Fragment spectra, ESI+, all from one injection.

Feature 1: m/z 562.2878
{"peakList": [[70.0655, 58, "C4H8N+"], [72.0811, 33, "C4H10N+"], [74.0603, 6, "C3H8NO+"], [84.0446, 9, "C4H6NO+"], [84.0809, 9, "C5H10N+"], [86.0966, 83, "C5H12N+"], [87.0999, 5], [101.0709, 5, "C4H9N2O+"], [104.0527, 5], [110.0714, 8, "C5H8N3+"], [116.0708, 10, "C5H10NO2+"], [120.0808, 100], [121.0839, 8], [129.1022, 5, "C6H13N2O+"], [136.0756, 13, "C8H10NO+"], [143.1179, 6, "C7H15N2O+"], [159.0917, 6, "C10H11N2+"], [177.1020, 6, "C10H13N2O+"], [185.0922, 15, "C8H13N2O3+"], [196.0603, 7, "C9H10NO4+"], [205.0974, 9, "C11H13N2O2+"], [213.0870, 17, "C9H13N2O4+"], [215.1398, 7, "C10H19N2O3+"], [217.1349, 6], [233.1654, 7, "C14H21N2O+"], [276.1337, 10, "C14H18N3O3+"], [360.1560, 26, "C18H22N3O5+"], [361.1562, 6]]}
Result: Likely formula C27H39N5O8 ([M+H]+, ion C27H40N5O8+). Class: Polypeptides. (p = 0.94). Elutes at 148 s.

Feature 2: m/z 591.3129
{"peakList": [[70.0654, 6], [81.0701, 7, "C6H9+"], [83.0858, 6, "C6H11+"], [86.0965, 9], [95.0857, 5, "C7H11+"], [106.8663, 4], [109.1014, 6, "C8H13+"], [116.0707, 6], [139.0364, 6, "C5H8NaO3+"], [140.0680, 8], [177.0550, 6, "C10H9O3+"], [183.0262, 20, "C6H8NaO5+"], [201.0374, 15, "C6H10NaO6+"], [343.1667, 5], [413.2665, 100], [414.2716, 32], [527.2001, 6], [527.8259, 4], [591.3109, 29, "C30H48NaO10+ (precursor)"]]}
Result: Likely formula C30H48O10 ([M+Na]+, ion C30H48NaO10+). (p = 0.92). Elutes at 251 s.

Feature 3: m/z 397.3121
{"peakList": [[69.0702, 41, "C5H9+"], [81.0700, 72, "C6H9+"], [93.0698, 30, "C7H9+"], [95.0854, 65, "C7H11+"], [105.0698, 23, "C8H9+"], [107.0855, 47, "C8H11+"], [109.1011, 61, "C8H13+"], [119.0853, 22, "C9H11+"], [121.1010, 42, "C9H13+"], [133.1011, 34, "C10H13+"], [135.1169, 40, "C10H15+"], [145.1012, 27, "C11H13+"], [147.1166, 41, "C11H15+"], [149.0962, 41, "C10H13O+"], [149.1326, 31, "C11H17+"], [159.1170, 41, "C12H15+"], [161.1324, 35, "C12H17+"], [173.1323, 21, "C13H17+"], [175.1476, 25, "C13H19+"], [201.1632, 24, "C15H21+ loss of C12H20O2"], [215.1796, 32, "C16H23+ loss of C11H18O2"], [261.0970, 29], [321.2570, 23, "C24H33+ loss of C3H8O2"], [339.2676, 28, "C24H35O+ loss of C3H6O"], [357.2791, 100, "C24H37O2+ loss of C3H4"], [379.3052, 96], [380.3070, 27], [397.3076, 94, "C27H41O2+ (precursor)"]]}
Result: Composition C27H41O2+; not identified further. (p = 0.98). Elutes at 294 s.

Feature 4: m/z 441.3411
{"peakList": [[59.0497, 7, "C3H7O+"], [69.0704, 6, "C5H9+"], [81.0700, 13, "C6H9+"], [93.0700, 7, "C7H9+"], [95.0855, 14, "C7H11+"], [107.0858, 11, "C8H11+"], [109.1013, 12, "C8H13+"], [119.0856, 6, "C9H11+"], [121.1012, 7, "C9H13+"], [125.0959, 6, "C8H13O+"], [127.1117, 7, "C8H15O+"], [133.1011, 8, "C10H13+"], [135.1170, 6, "C10H15+"], [143.1068, 8, "C8H15O2+"], [145.1013, 6, "C11H13+"], [149.0963, 100, "C10H13O+"], [150.0996, 10], [151.0757, 6, "C9H11O2+"], [159.1170, 5, "C12H15+"], [161.1322, 5, "C12H17+"], [175.1122, 10, "C12H15O+"], [177.0542, 7, "C10H9O3+"], [189.1274, 62, "C13H17O+"], [190.1307, 8], [191.1068, 7, "C12H15O2+"], [203.1428, 12, "C14H19O+"], [423.3268, 6], [441.3404, 10, "C23H45N4O4+ (precursor)"]]}
Result: Formula only (level 4): C23H44N4O4, [M+H]+. Elutes at 266 s.

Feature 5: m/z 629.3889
{"peakList": [[70.0654, 12, "C4H8N+"], [72.0811, 63, "C4H10N+"], [86.0965, 100, "C5H12N+"], [87.0998, 5], [120.0806, 5], [129.1021, 14, "C6H13N2O+"], [132.1019, 4, "C6H14NO2+"], [143.1177, 4, "C7H15N2O+"], [157.0970, 12, "C7H13N2O2+"], [171.1128, 20, "C8H15N2O2+"], [183.1123, 6, "C9H15N2O2+"], [197.1648, 5, "C11H21N2O+"], [199.1798, 6, "C11H23N2O+"], [201.1233, 35, "C9H17N2O3+"], [215.1031, 4], [225.1603, 5, "C12H21N2O2+"], [229.1184, 16], [239.1749, 7, "C13H23N2O2+"], [245.1865, 6, "C12H25N2O3+"], [270.1808, 4, "C13H24N3O3+"], [272.1236, 19, "C11H18N3O5+"], [357.2125, 4], [385.2082, 20, "C17H29N4O6+"], [399.2227, 6, "C18H31N4O6+"], [470.2963, 6, "C22H40N5O6+ loss of C7H13NO3"], [498.2964, 6, "C28H40N3O5+ loss of CH13N3O4"]]}
Result: Likely formula C29H52N6O9 ([M+H]+, ion C29H53N6O9+). (p = 0.91). Elutes at 181 s.

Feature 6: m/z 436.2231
{"peakList": [[70.0654, 45, "C4H8N+"], [72.0811, 45, "C4H10N+"], [74.0602, 5, "C3H8NO+"], [84.0444, 5, "C4H6NO+"], [84.0809, 10, "C5H10N+"], [86.0965, 70, "C5H12N+"], [110.0712, 13, "C5H8N3+"], [116.0706, 23, "C5H10NO2+"], [120.0807, 33], [129.1019, 6, "C6H13N2O+"], [132.1018, 5, "C6H14NO2+"], [136.0754, 8, "C8H10NO+"], [143.1178, 5, "C7H15N2O+"], [145.0284, 8, "C9H5O2+"], [146.0365, 8, "C9H6O2+•"], [203.0938, 7, "C12H13NO2+•"], [263.0697, 8, "C17H11O3+ loss of C8H19N3O"], [265.0854, 14, "C17H13O3+ loss of C8H17N3O"], [290.0804, 9, "C18H12NO3+ loss of C7H18N2O"], [291.0636, 24, "C16H9N3O3+•"], [324.1889, 8], [347.1390, 6, "C21H19N2O3+ loss of C4H11NO"], [348.1227, 60, "C21H18NO4+ loss of C4H12N2"], [349.1259, 17], [418.2125, 6, "C25H28N3O3+ loss of H2O"], [419.1957, 34, "C25H27N2O4+ loss of NH3"], [420.1990, 12], [436.2230, 100, "C25H30N3O4+ (precursor)"]]}
Result: Likely formula C25H29N3O4 ([M+H]+, ion C25H30N3O4+). (p = 0.89). Elutes at 152 s.
Structure candidates for C25H29N3O4 [M+H]+, most likely first: Cadabicine, O=C1C=Cc2ccc(O)c(c2)Oc2ccc(cc2)C=CC(=O)NCCCNCCCCN1 (0.22) | O=C1C=Cc2ccc(cc2)Oc2cc(ccc2O)C=CC(=O)NCCCNCCCCN1 (in silico) (0.06) | not listed (0.72)

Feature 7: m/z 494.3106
{"peakList": [[67.0546, 40, "C5H7+"], [81.0701, 40, "C6H9+"], [86.0965, 33, "C5H12N+"], [95.0854, 31, "C7H11+"], [97.1011, 18, "C7H13+"], [109.1012, 34, "C8H13+"], [130.0654, 19, "C9H8N+"], [133.0646, 19, "C9H9O+"], [136.0760, 35, "C8H10NO+"], [151.1119, 30, "C10H15O+"], [161.0601, 19, "C10H9O2+"], [161.1324, 18, "C12H17+"], [165.0548, 40, "C9H9O3+"], [180.1017, 27, "C10H14NO2+"], [182.0812, 54, "C9H12NO3+"], [245.1535, 74, "C16H21O2+"], [258.1850, 54, "C17H24NO+"], [277.2158, 27, "C18H29O2+"], [287.1640, 100, "C18H23O3+"], [288.1673, 19], [304.1896, 82, "C18H26NO3+ loss of C9H18O4"], [312.1954, 83], [313.1791, 27], [330.2059, 38, "C20H28NO3+ loss of C7H16O4"], [376.2116, 32, "C21H30NO5+ loss of C6H14O2"], [395.2604, 20], [412.2859, 31, "C26H38NO3+ loss of CH6O4"], [430.2955, 18, "C26H40NO4+ loss of CH2O2 + H2O"]]}
Result: Composition C27H44NO7+; not identified further. (p = 0.94). Elutes at 215 s.

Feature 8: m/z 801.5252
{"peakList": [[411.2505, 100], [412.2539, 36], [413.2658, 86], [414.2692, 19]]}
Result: Unassigned. Elutes at 288 s.

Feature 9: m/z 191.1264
{"peakList": [[73.0651, 100, "C4H9O+ loss of C5H10O3"], [74.0683, 4], [101.0597, 76, "C5H9O2+ loss of C4H10O2"], [102.0630, 5], [116.9664, 5], [133.0647, 5], [139.9820, 6], [146.0602, 7], [167.9770, 14]]}
Result: Likely formula C9H18O4 ([M+H]+, ion C9H19O4+). (p = 0.95). Elutes at 170 s.
Structure candidates for C9H18O4 [M+H]+, most likely first: 1-(1-methoxypropan-2-yloxy)propan-2-yl acetate, COCC(C)OCC(C)OC(C)=O (0.43) | 2-(1-methoxypropan-2-yloxy)propyl acetate, COCC(C)OC(C)COC(C)=O (0.06) | 2-(2-methoxypropoxy)propyl acetate, COC(C)COC(C)COC(C)=O (0.04) | not listed (0.47)

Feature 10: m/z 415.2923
{"peakList": [[70.0654, 12, "C4H8N+"], [72.0810, 24, "C4H10N+"], [84.0808, 4, "C5H10N+"], [86.0965, 100, "C5H12N+"], [87.0998, 5], [116.0706, 5, "C5H10NO2+"], [120.0808, 6], [185.1648, 32, "C10H21N2O+"], [200.1389, 5, "C9H18N3O2+"], [203.1390, 28, "C9H19N2O3+"], [213.1597, 24, "C11H21N2O2+"]]}
Result: Level 3: related to the [M+H]+ ion of leucylvalyllysine, CC(C)CC(N)C(=O)NC(C(=O)NC(CCCCN)C(=O)O)C(C)C, with +C3H4O (+56.0262 Da). 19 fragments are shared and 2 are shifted. That gives C20H38N4O5 ([M+H]+). The formula is firmer than the structure. Elutes at 135 s.

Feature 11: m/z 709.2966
{"peakList": [[70.0654, 56, "C4H8N+"], [72.0810, 44, "C4H10N+"], [84.0443, 51, "C4H6NO+"], [86.0965, 73, "C5H12N+"], [87.0555, 7, "C3H7N2O+"], [102.0550, 71, "C4H8NO2+"], [110.0714, 18, "C5H8N3+"], [116.0702, 8, "C5H10NO2+"], [118.0860, 7, "C5H12NO2+"], [120.0807, 100], [129.1018, 15, "C6H13N2O+"], [130.0500, 6, "C5H8NO3+"], [136.0753, 43, "C8H10NO+"], [175.1075, 8, "C7H15N2O3+"], [187.0707, 8, "C7H11N2O4+"], [195.0761, 20, "C9H11N2O3+"], [201.1231, 6, "C9H17N2O3+"], [205.0962, 9, "C11H13N2O2+"], [213.0868, 18, "C9H13N2O4+"], [215.1399, 6, "C10H19N2O3+"], [231.0971, 19, "C9H15N2O5+"], [241.0814, 38, "C10H13N2O5+"], [249.1235, 14, "C13H17N2O3+"], [259.0919, 15, "C10H15N2O6+"], [277.1188, 7, "C14H17N2O4+"], [322.1766, 7, "C16H24N3O4+"], [370.1245, 8, "C15H20N3O8+"], [388.1365, 19]]}
Result: Precursor ion composition C25H49N4O19+; no structure assigned. Elutes at 141 s.

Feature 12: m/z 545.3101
{"peakList": [[70.0654, 40, "C4H8N+"], [72.0811, 54, "C4H10N+"], [84.0809, 7, "C5H10N+"], [86.0965, 100, "C5H12N+"], [110.0712, 8, "C5H8N3+"], [116.0705, 9, "C5H10NO2+"], [120.0808, 13], [127.0866, 50, "C6H11N2O+"], [130.0653, 11, "C9H8N+"], [132.0807, 7, "C9H10N+"], [132.1018, 6, "C6H14NO2+"], [136.0757, 7, "C8H10NO+"], [157.1333, 10, "C8H17N2O+"], [159.0917, 13, "C10H11N2+"], [173.1283, 9, "C8H17N2O2+"], [185.1285, 15, "C9H17N2O2+"], [187.0866, 24, "C11H11N2O+"], [187.1075, 9, "C8H15N2O3+"], [199.1804, 6, "C11H23N2O+"], [201.1231, 19, "C9H17N2O3+"], [227.1749, 6, "C12H23N2O2+"], [229.1177, 12, "C10H17N2O4+"], [258.1601, 20, "C15H20N3O+"], [260.1607, 8, "C11H22N3O4+"], [286.1544, 55, "C16H20N3O2+"], [287.1571, 8], [316.1503, 5, "C13H22N3O6+"], [399.2394, 12, "C22H31N4O3+ loss of C5H10N2O3"]]}
Result: Likely formula C27H40N6O6 ([M+H]+, ion C27H41N6O6+). Class: Polypeptides. (p = 0.99). Elutes at 154 s.

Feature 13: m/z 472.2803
{"peakList": [[70.0654, 13, "C4H8N+"], [72.0810, 100, "C4H10N+"], [73.0844, 5], [84.0809, 5, "C5H10N+"], [86.0965, 29, "C5H12N+"], [100.0757, 5, "C5H10NO+"], [107.0491, 13, "C7H7O+"], [112.1121, 8, "C7H14N+"], [137.0596, 22, "C8H9O2+"], [149.0596, 5, "C9H9O2+"], [179.0700, 8, "C10H11O3+"], [205.1335, 14, "C12H17N2O+"], [206.1175, 89, "C12H16NO2+"], [207.1209, 10], [220.1337, 8, "C13H18NO2+"], [235.1440, 19, "C13H19N2O2+"], [236.1279, 89, "C13H18NO3+"], [237.1313, 13], [250.1433, 6, "C14H20NO3+"], [276.2068, 7, "C16H26N3O+ loss of C10H12O4"], [277.1887, 6], [294.2170, 6, "C16H28N3O2+ loss of C10H10O3"], [306.2169, 7, "C17H28N3O2+ loss of C9H10O3"], [307.1980, 6], [324.2282, 5, "C17H30N3O3+ loss of C9H8O2"], [455.2540, 9, "C26H35N2O5+ loss of NH3"], [472.2801, 91, "C26H38N3O5+ (precursor)"]]}
Result: Likely formula C26H37N3O5 ([M+H]+, ion C26H38N3O5+). (p = 0.94). Elutes at 141 s.
Structure candidates for C26H37N3O5 [M+H]+, most likely first: COc1cc(CCC(=O)NCCCN(CCCCN)C(=O)CCc2ccc(O)cc2)ccc1O (in silico) (0.12) | COc1cc(CCC(=O)N(CCCCN)CCCNC(=O)CCc2ccc(O)cc2)ccc1O (in silico) (0.05) | not listed (0.83)

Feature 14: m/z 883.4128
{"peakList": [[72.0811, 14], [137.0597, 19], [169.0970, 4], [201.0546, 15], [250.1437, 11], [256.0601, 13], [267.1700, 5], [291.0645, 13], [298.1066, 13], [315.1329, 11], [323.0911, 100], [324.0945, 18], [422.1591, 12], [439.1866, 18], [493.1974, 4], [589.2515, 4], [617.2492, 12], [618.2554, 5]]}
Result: No confident match or formula. Elutes at 202 s.

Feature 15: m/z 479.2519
{"peakList": [[70.0654, 36, "C4H8N+"], [72.0810, 25, "C4H10N+"], [84.0445, 11, "C4H6NO+"], [84.0808, 9, "C5H10N+"], [86.0965, 100, "C5H12N+"], [87.0554, 6, "C3H7N2O+"], [87.0998, 6], [88.0393, 5, "C3H6NO2+"], [90.0550, 7, "C3H8NO2+"], [102.0548, 7, "C4H8NO2+"], [110.0712, 21, "C5H8N3+"], [116.0707, 12, "C5H10NO2+"], [118.0861, 6, "C5H12NO2+"], [120.0807, 63], [129.1023, 7, "C6H13N2O+"], [136.0755, 15, "C8H10NO+"], [156.0768, 6, "C6H10N3O2+"], [173.1284, 10, "C8H17N2O2+"], [200.1394, 21, "C9H18N3O2+"], [201.0869, 30, "C8H13N2O4+"], [201.1233, 6, "C9H17N2O3+"], [219.0976, 5, "C8H15N2O5+"], [228.1342, 5, "C10H18N3O3+"], [229.1546, 5, "C11H21N2O3+"], [233.1648, 21, "C14H21N2O+"], [249.1223, 7, "C13H17N2O3+"], [261.1592, 13, "C15H21N2O2+"], [316.1992, 6]]}
Result: Likely formula C23H34N4O7 ([M+H]+, ion C23H35N4O7+). (p = 0.94). Elutes at 133 s.

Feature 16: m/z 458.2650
{"peakList": [[70.0654, 20, "C4H8N+"], [72.0811, 100, "C4H10N+"], [84.0808, 6, "C5H10N+"], [86.0965, 29, "C5H12N+"], [107.0491, 13, "C7H7O+"], [112.1121, 7, "C7H14N+"], [116.0706, 5, "C5H10NO2+"], [120.0808, 8], [123.0440, 8, "C7H7O2+"], [136.0758, 10, "C8H10NO+"], [149.0599, 7, "C9H9O2+"], [165.0547, 10, "C9H9O3+"], [205.1336, 18, "C12H17N2O+"], [206.1176, 99, "C12H16NO2+"], [207.1209, 13], [215.1392, 9, "C10H19N2O3+"], [220.1333, 7, "C13H18NO2+"], [221.1285, 15, "C12H17N2O2+"], [222.1126, 76, "C12H16NO3+"], [223.1158, 9], [236.1276, 7, "C13H18NO3+"], [276.2066, 7, "C16H26N3O+ loss of C9H10O4"], [277.1887, 8], [292.2013, 6, "C16H26N3O2+ loss of C9H10O3"], [293.1843, 7], [294.2171, 7, "C16H28N3O2+ loss of C9H8O3"], [441.2391, 11, "C25H33N2O5+ loss of NH3"], [458.2648, 99, "C25H36N3O5+ (precursor)"]]}
Result: Likely formula C25H35N3O5 ([M+H]+, ion C25H36N3O5+). Class: Phenols. (p = 0.99). Elutes at 126 s.
Structure candidates for C25H35N3O5 [M+H]+, most likely first: NCCCCN(CCCNC(=O)CCc1ccc(O)cc1)C(=O)CCc1ccc(O)c(O)c1 (in silico) (0.10) | NCCCCN(CCCNC(=O)CCc1ccc(O)c(O)c1)C(=O)CCc1ccc(O)cc1 (in silico) (0.06) | not listed (0.84)

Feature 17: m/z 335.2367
{"peakList": [[60.0449, 9], [67.0546, 7, "C5H7+"], [69.0701, 4, "C5H9+"], [81.0701, 18, "C6H9+"], [85.0648, 10, "C5H9O+"], [93.0698, 9, "C7H9+"], [95.0855, 19, "C7H11+"], [107.0857, 7, "C8H11+"], [109.1011, 7, "C8H13+"], [121.1011, 6, "C9H13+"], [142.0266, 26], [183.1165, 9, "C14H15+ loss of C10H16O"], [209.1326, 100, "C16H17+ loss of C8H14O"], [210.1351, 17], [225.1266, 6, "C16H17O+ loss of C8H14"], [227.1432, 67, "C16H19O+ loss of C8H12"], [228.1464, 14], [235.1479, 11, "C18H19+ loss of C6H12O"], [253.1597, 14, "C18H21O+ loss of C6H10"], [263.1786, 7, "C20H23+ loss of C4H8O"], [280.2344, 10], [317.2274, 51, "C24H29+ loss of H2O"], [318.2302, 13], [335.2381, 58, "C24H31O+ (precursor)"]]}
Result: Tentative composition C24H31O+. May be an in-source fragment. (p = 0.85). Elutes at 240 s.

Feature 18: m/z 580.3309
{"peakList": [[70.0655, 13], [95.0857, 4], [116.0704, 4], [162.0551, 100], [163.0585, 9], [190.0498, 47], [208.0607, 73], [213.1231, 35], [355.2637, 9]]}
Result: Unassigned. Elutes at 278 s.

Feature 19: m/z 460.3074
{"peakList": [[55.0548, 25, "C4H7+"], [67.0547, 41, "C5H7+"], [69.0702, 44, "C5H9+"], [81.0701, 46, "C6H9+"], [83.0857, 16, "C6H11+"], [93.0699, 31, "C7H9+"], [95.0856, 67, "C7H11+"], [107.0854, 26, "C8H11+"], [109.1012, 43, "C8H13+"], [119.0855, 33, "C9H11+"], [123.0442, 23, "C7H7O2+"], [123.1166, 27, "C9H15+"], [133.1014, 14, "C10H13+"], [135.1166, 28, "C10H15+"], [145.1010, 15, "C11H13+"], [148.0756, 15, "C9H10NO+"], [149.0961, 100, "C10H13O+"], [149.1329, 14, "C11H17+"], [159.1171, 26, "C12H15+"], [161.1327, 14, "C12H17+"], [194.0804, 22, "C10H12NO3+"], [379.2614, 24, "C26H35O2+ loss of CH7NO3"], [396.2905, 32, "C26H38NO2+ loss of CH2O2 + H2O"], [397.2718, 23, "C26H37O3+ loss of CH5NO2"], [399.2265, 27], [414.2999, 36, "C26H40NO3+ loss of CH2O2"], [442.3696, 57], [460.3057, 30, "C27H42NO5+ (precursor)"]]}
Result: Composition C27H42NO5+; not identified further. (p = 0.98). Elutes at 274 s.

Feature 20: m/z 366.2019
{"peakList": [[60.0449, 6, "C2H6NO+"], [70.0654, 8, "C4H8N+"], [72.0810, 6, "C4H10N+"], [86.0965, 46, "C5H12N+"], [87.0553, 11, "C3H7N2O+"], [120.0807, 31], [128.1071, 4, "C7H14NO+"], [166.0863, 15, "C9H12NO2+"], [173.1284, 100, "C8H17N2O2+ loss of C10H11NO3"], [174.1318, 8], [201.1232, 19, "C9H17N2O3+ loss of C9H11NO2"], [207.1129, 18, "C11H15N2O2+ loss of C7H13NO3"], [235.1072, 5, "C12H15N2O3+ loss of C6H13NO2"]]}
Result: Likely formula C18H27N3O5 ([M+H]+, ion C18H28N3O5+). Class: Polypeptides. (p = 0.96). Elutes at 149 s.
Structure candidates for C18H27N3O5 [M+H]+, most likely first: Ile-Ser-Phe, CCC(C)C(N)C(=O)NC(CO)C(=O)NC(Cc1ccccc1)C(=O)O (0.50) | Leu-Ser-Phe, CC(C)CC(N)C(=O)NC(CO)C(=O)NC(Cc1ccccc1)C(=O)O (0.12) | not listed (0.38)

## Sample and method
Source: Mus musculus
Mass spectrometer: Q Exactive
Preparation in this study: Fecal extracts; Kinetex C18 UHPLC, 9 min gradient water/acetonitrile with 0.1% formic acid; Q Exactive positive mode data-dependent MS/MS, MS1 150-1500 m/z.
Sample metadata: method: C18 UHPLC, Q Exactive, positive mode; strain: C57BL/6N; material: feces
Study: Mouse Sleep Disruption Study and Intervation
